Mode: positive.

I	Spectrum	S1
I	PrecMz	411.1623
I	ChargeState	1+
79.0555 (int. 0.01)
81.0348 (int. 0.02)
81.0711 (int. 0.06)
87.0454 (int. 0.01)
91.0550 (int. 0.01) C7H7+
93.0708 (int. 0.02) C7H9+
95.0139 (int. 0.01) C5H3O2+
97.0663 (int. 0.02)
99.0454 (int. 0.01)
105.0710 (int. 0.02) C8H9+
117.0928 (int. 0.02)
119.0865 (int. 0.01) C9H11+
123.1182 (int. 0.02)
131.0721 (int. 0.02)
131.0864 (int. 0.02) C10H11+
145.0518 (int. 0.02)
149.1336 (int. 0.02) C11H17+
181.8239 (int. 0.01)
195.1399 (int. 0.02)
202.1102 (int. 0.02)
279.1404 (int. 0.01)
287.0581 (int. 0.02)
299.0592 (int. 0.03)
381.0222 (int. 0.02)
393.1521 (int. 0.30) C18H26NaO8+
394.1635 (int. 0.07)
395.0776 (int. 0.04)
411.1623 (int. 1.00) C18H28NaO9+ precursor
$$$$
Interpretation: C18H28NaO9+; most likely C18H28O9 as [M+Na]+. No structure assigned. This ion alone may not settle the call. (p = 0.90). Elutes at 196 s.

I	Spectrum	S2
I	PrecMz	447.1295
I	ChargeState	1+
81.0710 (int. 0.04) C6H9+
133.0651 (int. 0.16) C9H9O+
151.0406 (int. 0.04)
169.1030 (int. 0.06)
187.1120 (int. 0.12) C13H15O+
237.1485 (int. 0.12)
287.0553 (int. 0.17) C15H11O6+
299.0548 (int. 0.33) C16H11O6+
313.0388 (int. 0.04)
313.0761 (int. 0.15)
323.0594 (int. 0.07)
325.0738 (int. 0.04)
329.0695 (int. 0.04)
337.0771 (int. 0.13)
351.0861 (int. 0.13) C20H15O6+
353.0659 (int. 0.21) C19H13O7+
363.1485 (int. 0.06)
379.0358 (int. 0.05)
379.0811 (int. 1.00) C21H15O7+
380.0839 (int. 0.32)
381.0945 (int. 0.04)
381.1593 (int. 0.04)
395.0825 (int. 0.07)
397.0910 (int. 0.31) C21H17O8+
398.1035 (int. 0.10)
413.0951 (int. 0.07)
415.1017 (int. 0.12) C21H19O9+
416.1119 (int. 0.03)
$$$$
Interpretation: C22H23O10+; most likely C22H22O10 as [M+H]+. No structure assigned. (p = 0.90). Elutes at 212 s.

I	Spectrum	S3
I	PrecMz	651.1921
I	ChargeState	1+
83.0497 (int. 0.09) C5H7O+
111.0444 (int. 0.08) C6H7O2+
129.0547 (int. 0.22) C6H9O3+
287.0548 (int. 0.09) C15H11O6+
299.0546 (int. 0.56) C16H11O6+
300.0581 (int. 0.12)
311.0555 (int. 0.08) C17H11O6+
315.0495 (int. 0.57) C16H11O7+
316.0530 (int. 0.12)
325.0761 (int. 0.07) C11H17O11+
327.0497 (int. 0.12) C17H11O7+
329.0651 (int. 0.19) C17H13O7+
339.0525 (int. 0.09)
339.0921 (int. 0.34) C12H19O11+
340.0954 (int. 0.08)
353.0335 (int. 0.08)
367.0809 (int. 0.48) C20H15O7+
368.0847 (int. 0.13)
395.0758 (int. 1.00) C21H15O8+
396.0794 (int. 0.26)
409.0910 (int. 0.17) C22H17O8+
413.0863 (int. 0.49) C21H17O9+
414.0896 (int. 0.14)
427.1023 (int. 0.21) C22H19O9+
428.1066 (int. 0.07)
431.0967 (int. 0.29) C21H19O10+
445.1122 (int. 0.11) C22H21O10+
463.1227 (int. 0.07) C22H23O11+
$$$$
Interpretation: C30H35O16+; most likely C30H34O16 as [M+H]+. No structure assigned. (p = 0.98). Elutes at 201 s.

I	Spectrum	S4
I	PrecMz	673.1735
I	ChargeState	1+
81.0710 (int. 0.05) C6H9+
91.0718 (int. 0.03)
185.8388 (int. 0.03)
199.7897 (int. 0.04)
288.9552 (int. 0.04)
321.0421 (int. 0.06) C9H14NaO11+
331.0903 (int. 0.04)
333.0424 (int. 0.19) C10H14NaO11+
349.0381 (int. 0.20) C10H14NaO12+
351.0540 (int. 0.06) C10H16NaO12+
381.0622 (int. 0.07) C20H13O8+
411.3628 (int. 0.04)
435.0764 (int. 0.27)
453.0790 (int. 0.68) C21H18NaO10+
454.0905 (int. 0.21) C23H18O10+•
455.4137 (int. 0.04)
482.7276 (int. 0.05)
585.2047 (int. 0.05)
641.1454 (int. 0.37)
642.1622 (int. 0.18)
673.1718 (int. 1.00) C30H34NaO16+ precursor
$$$$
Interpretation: C30H34NaO16+; most likely C30H34O16 as [M+Na]+. No structure assigned. (p = 0.97). Elutes at 201 s.

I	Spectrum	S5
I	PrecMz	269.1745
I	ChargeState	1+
79.0549 (int. 0.26) C6H7+
81.0705 (int. 1.00) C6H9+
82.0738 (int. 0.07)
83.0497 (int. 0.09) C5H7O+
83.0861 (int. 0.21) C6H11+
85.0655 (int. 0.07) C5H9O+
91.0547 (int. 0.19) C7H7+
93.0704 (int. 0.74) C7H9+
95.0507 (int. 0.06)
95.0860 (int. 0.25) C7H11+
97.0653 (int. 0.21) C6H9O+
99.0810 (int. 0.07) C6H11O+
107.0859 (int. 0.44) C8H11+
109.0652 (int. 0.07) C7H9O+
111.0820 (int. 0.16)
117.0715 (int. 0.12)
121.1014 (int. 0.34)
131.0872 (int. 0.11)
133.1012 (int. 0.15) C10H13+
135.1169 (int. 0.18) C10H15+
149.1324 (int. 0.79) C11H17+
150.1359 (int. 0.13)
159.1169 (int. 0.33) C12H15+
160.1199 (int. 0.06)
167.0342 (int. 0.08)
177.1274 (int. 0.16) C12H17O+
195.1378 (int. 0.22) C12H19O2+
269.1746 (int. 0.73) C15H25O4+ precursor
$$$$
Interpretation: Composition C15H25O4+; not identified further. (p = 1.00). Elutes at 195 s.

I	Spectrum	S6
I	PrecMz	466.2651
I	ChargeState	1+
79.0548 (int. 0.02)
81.0705 (int. 0.11) C6H9+
83.0861 (int. 0.02)
93.0703 (int. 0.08) C7H9+
95.0860 (int. 0.03)
97.0652 (int. 0.02)
107.0858 (int. 0.04)
111.0807 (int. 0.02)
121.1013 (int. 0.05)
135.1168 (int. 0.03)
149.1325 (int. 0.18) C11H17+
150.1359 (int. 0.03)
159.1169 (int. 0.07) C12H15+
177.1274 (int. 0.05) C12H17O+
195.1378 (int. 0.10) C12H19O2+
269.1746 (int. 1.00) C15H25O4+
270.1779 (int. 0.21)
$$$$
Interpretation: C21H40NO10+; most likely C21H36O10 as [M+NH4]+. No structure assigned. (p = 0.97). Elutes at 197 s.

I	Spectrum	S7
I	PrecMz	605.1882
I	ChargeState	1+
83.0504 (int. 0.13)
85.0297 (int. 0.13)
111.0455 (int. 0.15)
121.0302 (int. 0.04)
129.0563 (int. 0.25)
189.0778 (int. 0.05)
271.0644 (int. 0.04)
283.0646 (int. 0.27)
284.0687 (int. 0.10)
295.0641 (int. 0.05)
299.0579 (int. 0.09)
309.0786 (int. 0.11)
313.0705 (int. 0.46) C17H13O6+
314.0810 (int. 0.15)
315.0529 (int. 0.05)
331.0810 (int. 1.00) C17H15O7+
337.0706 (int. 0.65) C19H13O6+
338.0797 (int. 0.15) C19H14O6+•
339.0863 (int. 0.04)
363.0863 (int. 0.39) C21H15O6+
364.0958 (int. 0.14) C21H16O6+•
381.0969 (int. 0.66) C21H17O7+
382.1079 (int. 0.16)
395.0821 (int. 0.10) C14H19O13+
399.1146 (int. 0.13) C14H23O13+
417.1175 (int. 0.63) C21H21O9+
418.1312 (int. 0.13)
527.1625 (int. 0.11)
$$$$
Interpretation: C29H33O14+; most likely C29H32O14 as [M+H]+. No structure assigned. (p = 0.97). Elutes at 207 s.

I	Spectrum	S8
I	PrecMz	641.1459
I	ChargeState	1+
129.0559 (int. 0.05)
147.1184 (int. 0.06)
171.1188 (int. 0.04)
175.0407 (int. 0.07)
207.0688 (int. 0.15)
208.0715 (int. 0.08)
281.1801 (int. 0.60)
282.1841 (int. 0.24)
321.0444 (int. 0.20) C9H14NaO11+
322.0480 (int. 0.07)
333.0372 (int. 0.57) C17H10NaO6+
334.0457 (int. 0.15) C17H11NaO6+•
349.0392 (int. 0.22) C10H14NaO12+
350.0432 (int. 0.12) C19H10O7+•
351.0471 (int. 0.28) C17H12NaO7+
363.0527 (int. 0.06) C11H16NaO12+
379.0470 (int. 0.06) C20H11O8+
381.0647 (int. 0.18) C11H18NaO13+
402.9925 (int. 0.05)
419.0782 (int. 0.06) C23H15O8+
435.0701 (int. 0.25)
437.0848 (int. 0.34) C21H18NaO9+
453.0788 (int. 0.64) C21H18NaO10+
454.0856 (int. 0.05)
455.1035 (int. 0.20)
539.1185 (int. 0.09)
626.0268 (int. 0.05)
641.1472 (int. 1.00) C29H30NaO15+ precursor
$$$$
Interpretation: C29H30NaO15+; most likely C29H30O15 as [M+Na]+. No structure assigned. (p = 0.94). Elutes at 193 s.

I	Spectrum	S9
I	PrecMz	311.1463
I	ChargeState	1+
81.0708 (int. 0.04) C6H9+
91.0559 (int. 0.04)
93.0710 (int. 0.04) C7H9+
95.0869 (int. 0.04)
106.0496 (int. 0.03)
109.1022 (int. 0.04) C8H13+
119.0871 (int. 0.03)
123.1186 (int. 0.15)
135.1188 (int. 0.04)
143.0960 (int. 0.06)
144.1313 (int. 0.04)
149.0598 (int. 0.42) C9H9O2+
202.1091 (int. 0.04)
248.9018 (int. 0.04)
266.9143 (int. 0.07)
279.1253 (int. 0.05)
311.1464 (int. 1.00) C14H24NaO6+ precursor
$$$$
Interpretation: Composition C14H24NaO6+; not identified further. This ion alone may not settle the call. (p = 0.95). Elutes at 227 s.

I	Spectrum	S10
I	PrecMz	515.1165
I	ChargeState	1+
81.0710 (int. 0.03) C6H9+
85.0294 (int. 0.05) C4H5O2+
91.0555 (int. 0.06)
97.0294 (int. 0.03) C5H5O2+
167.0335 (int. 0.03) C8H7O4+
227.0557 (int. 0.04) C10H11O6+
249.0524 (int. 0.24) C14H10NaO3+
267.0628 (int. 0.29) C14H12NaO4+
268.0701 (int. 0.04) C14H13NaO4+•
271.0464 (int. 0.15) C11H11O8+
289.0536 (int. 0.20) C9H14NaO9+
312.0956 (int. 0.03)
337.0746 (int. 0.04)
363.0744 (int. 0.04)
407.0664 (int. 0.14)
452.2610 (int. 0.03)
471.1276 (int. 0.32) C22H24NaO10+
472.1345 (int. 0.06)
515.1155 (int. 1.00) C23H24NaO12+ precursor
$$$$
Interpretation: C23H24NaO12+; most likely C23H24O12 as [M+Na]+. No structure assigned. (p = 0.96). Elutes at 197 s.
Ranked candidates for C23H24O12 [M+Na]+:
- O=C(O)CC(=O)OCC1OC(Oc2cccc(O)c2C(=O)OCc2ccccc2)C(O)C(O)C1O (in silico) (16%)
- not listed (84%)

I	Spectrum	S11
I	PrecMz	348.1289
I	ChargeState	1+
81.0705 (int. 0.09) C6H9+
84.0450 (int. 1.00) C4H6NO+
85.0290 (int. 0.32) C4H5O2+
93.0711 (int. 0.04)
95.0866 (int. 0.03)
99.0456 (int. 0.06)
103.0394 (int. 0.42) C4H7O3+
105.0713 (int. 0.03)
107.0871 (int. 0.07)
109.0301 (int. 0.07)
119.0870 (int. 0.03)
123.1186 (int. 0.06)
126.0552 (int. 0.33) C6H8NO2+
127.0392 (int. 0.23) C6H7O3+
145.0495 (int. 0.20) C6H9O4+
145.1029 (int. 0.07)
147.1176 (int. 0.03)
168.0679 (int. 0.07)
169.0520 (int. 0.06)
186.0761 (int. 0.11) C8H12NO4+
202.1097 (int. 0.03)
204.0864 (int. 0.09) C8H14NO5+
247.0841 (int. 0.03)
257.1940 (int. 0.04)
275.2053 (int. 0.07)
276.2058 (int. 0.03)
330.1237 (int. 0.05)
348.1285 (int. 0.27) C14H22NO9+ precursor
$$$$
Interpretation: Composition C14H22NO9+; not identified further. (p = 0.98). Elutes at 219 s.

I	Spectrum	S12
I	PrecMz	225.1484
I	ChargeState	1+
79.0548 (int. 0.11) C6H7+
81.0341 (int. 1.00) C5H5O+
81.0705 (int. 0.22) C6H9+
83.0497 (int. 0.22) C5H7O+
83.0861 (int. 0.49) C6H11+
90.9772 (int. 0.32)
91.0546 (int. 0.18) C7H7+
93.0704 (int. 0.16) C7H9+
95.0496 (int. 0.37) C6H7O+
95.0869 (int. 0.08)
97.1027 (int. 0.09)
105.0703 (int. 0.17) C8H9+
107.0507 (int. 0.09)
107.0859 (int. 0.11) C8H11+
111.0807 (int. 0.18) C7H11O+
119.0857 (int. 0.19) C9H11+
121.1014 (int. 0.14)
129.0701 (int. 0.12) C10H9+
131.0857 (int. 0.16) C10H11+
133.1014 (int. 0.17) C10H13+
147.1171 (int. 0.21) C11H15+
149.0983 (int. 0.10)
157.1012 (int. 0.23) C12H13+
158.0811 (int. 0.33)
175.1118 (int. 0.27) C12H15O+
193.1223 (int. 0.81) C12H17O2+
194.1288 (int. 0.14)
225.1516 (int. 0.07) C13H21O3+ precursor
$$$$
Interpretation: C13H21O3+; most likely C13H20O3 as [M+H]+. No structure assigned. (p = 0.99). Elutes at 229 s.
Ranked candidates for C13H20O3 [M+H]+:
- methyl 8-(furan-2-yl)octanoate, COC(=O)CCCCCCCc1ccco1 (35%)
- not listed (65%)

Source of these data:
Species: Zea mays
Instrument: Q-Exactive
Sample: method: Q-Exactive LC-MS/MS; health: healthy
Project: 3D-Maize I
